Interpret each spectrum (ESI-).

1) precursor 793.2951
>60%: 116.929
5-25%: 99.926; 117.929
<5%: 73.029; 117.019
No annotation. Energy setting: 27.5.

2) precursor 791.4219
>60%: 791.422 [C42H63O14- precursor]
25-60%: 59.014 [C2H3O2-]; 71.014 [C3H3O2-]
5-25%: 75.009 [C2H3O3-]; 85.029 [C4H5O2-]; 89.024 [C3H5O3-]; 95.014 [C5H3O2-]; 99.009 [C4H3O3-]; 101.024 [C4H5O3-]; 113.024 [C5H5O3-]
<5%: 55.019 [C3H3O-]; 57.034 [C3H5O-]; 61.988; 68.998 [C3HO2-]; 72.993 [C2HO3-]; 73.029 [C3H5O2-]; 83.014 [C4H3O2-]; 87.009 [C3H3O3-]; 88.988 [C2HO4-]; 119.035 [C4H7O4-]; 451.323 [C30H43O3-]; 521.363 [C34H49O4-]
The ion is C42H63O14-. Energy setting: 27.5.

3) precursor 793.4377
>60%: 793.437 [C42H65O14- precursor]
25-60%: 59.014 [C2H3O2-]; 71.014 [C3H3O2-]
5-25%: 75.009 [C2H3O3-]; 85.029 [C4H5O2-]; 87.009 [C3H3O3-]; 89.024 [C3H5O3-]; 99.009 [C4H3O3-]; 101.024 [C4H5O3-]; 113.024 [C5H5O3-]; 749.354
<5%: 57.034 [C3H5O-]; 61.988; 68.998 [C3HO2-]; 72.993 [C2HO3-]; 73.029 [C3H5O2-]; 83.014 [C4H3O2-]; 95.014 [C5H3O2-]; 119.035 [C4H7O4-]; 190.027; 453.339 [C30H45O3-]; 523.376
The ion is C42H65O14-. Class: Prenol lipids. Energy setting: 27.5.

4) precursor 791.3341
>60%: 747.344 [C35H55O17- (loss of CO2)]
25-60%: 59.014 [C2H3O2-]; 71.014 [C3H3O2-]
5-25%: 72.993 [C2HO3-]; 73.029 [C3H5O2-]; 75.009 [C2H3O3-]; 85.029 [C4H5O2-]; 87.009 [C3H3O3-]; 89.024 [C3H5O3-]; 99.009 [C4H3O3-]; 101.024 [C4H5O3-]; 113.024 [C5H5O3-]; 116.929; 455.267 [C24H39O8-]; 748.347
<5%: 57.034; 61.988; 95.014; 249.062 [C9H13O8-]; 275.202 [C18H27O2-]; 293.211; 497.274
Ion C36H55O19-, likely [M-H]- of C36H56O19; structure open. Energy setting: 27.5.

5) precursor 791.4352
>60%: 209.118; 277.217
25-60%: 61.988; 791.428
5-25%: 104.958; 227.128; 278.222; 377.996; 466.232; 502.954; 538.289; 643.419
Unknown. Energy setting: 27.5.

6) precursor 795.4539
>60%: 795.454 [C42H67O14- precursor]
25-60%: 59.014 [C2H3O2-]; 71.014 [C3H3O2-]
5-25%: 75.009 [C2H3O3-]; 85.029 [C4H5O2-]; 87.009 [C3H3O3-]; 89.024 [C3H5O3-]; 99.009 [C4H3O3-]; 101.024 [C4H5O3-]; 113.024 [C5H5O3-]
<5%: 57.035 [C3H5O-]; 72.993 [C2HO3-]; 73.029 [C3H5O2-]; 83.014 [C4H3O2-]; 93.034 [C6H5O-]; 95.014 [C5H3O2-]; 119.035 [C4H7O4-]; 137.024 [C7H5O3-]; 147.045 [C9H7O2-]; 173.045 [C7H9O5-]; 223.045 [C7H11O8-]; 455.352 [C30H47O3-]
Ion C42H67O14-, likely [M-H]- of C42H68O14; structure open. Energy setting: 27.5.

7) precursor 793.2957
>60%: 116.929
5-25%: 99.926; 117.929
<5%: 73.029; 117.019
Not annotated. Energy setting: 27.5.

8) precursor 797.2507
>60%: 166.027 [C8H6O4-•]; 181.050 [C9H9O4-]; 417.155 [C22H25O8-]
25-60%: 151.004; 753.260 [C35H45O18- (loss of CO2)]
5-25%: 59.014 [C2H3O2-]; 71.014 [C3H3O2-]; 73.029 [C3H5O2-]; 85.030 [C4H5O2-]; 99.009 [C4H3O3-]; 101.024 [C4H5O3-]; 113.025 [C5H5O3-]; 137.024 [C7H5O3-]; 387.103 [C27H15O3-]; 387.154; 399.144 [C22H23O7-]; 402.131; 418.158; 693.239 [C33H41O16-]; 711.249 [C33H43O17- (loss of C3H2O3)]; 735.250 [C35H43O17- (loss of CH2O3)]; 754.262
Ion C36H45O20-, likely [M-H]- of C36H46O20; structure open. Class: Lignan glycosides. Energy setting: 27.5.
Possible structures for C36H46O20 [M-H]- (probability): COc1cc(C2OCC3C(c4cc(OC)c(OC5OC(COC(=O)CC(=O)O)C(O)C(O)C5OC5OCC(O)(CO)C5O)c(OC)c4)OCC23)cc(OC)c1O (in silico) (12%); none of these (88%)

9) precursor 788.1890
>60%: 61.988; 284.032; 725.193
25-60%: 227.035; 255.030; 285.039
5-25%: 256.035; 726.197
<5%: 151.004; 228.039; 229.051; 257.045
Unassigned. Energy setting: 27.5.

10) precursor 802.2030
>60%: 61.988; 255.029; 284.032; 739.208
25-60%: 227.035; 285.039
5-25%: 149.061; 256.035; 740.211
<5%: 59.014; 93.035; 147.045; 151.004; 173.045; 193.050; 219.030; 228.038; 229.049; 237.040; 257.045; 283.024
No annotation. Energy setting: 27.5.

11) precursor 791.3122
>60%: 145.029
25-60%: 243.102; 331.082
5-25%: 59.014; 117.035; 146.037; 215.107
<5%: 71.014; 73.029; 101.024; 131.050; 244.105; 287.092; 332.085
Unassigned. Energy setting: 27.5.

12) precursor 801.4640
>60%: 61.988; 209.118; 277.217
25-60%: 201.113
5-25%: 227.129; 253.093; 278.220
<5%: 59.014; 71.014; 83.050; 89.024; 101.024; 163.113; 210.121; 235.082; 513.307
Unassigned. Energy setting: 27.5.
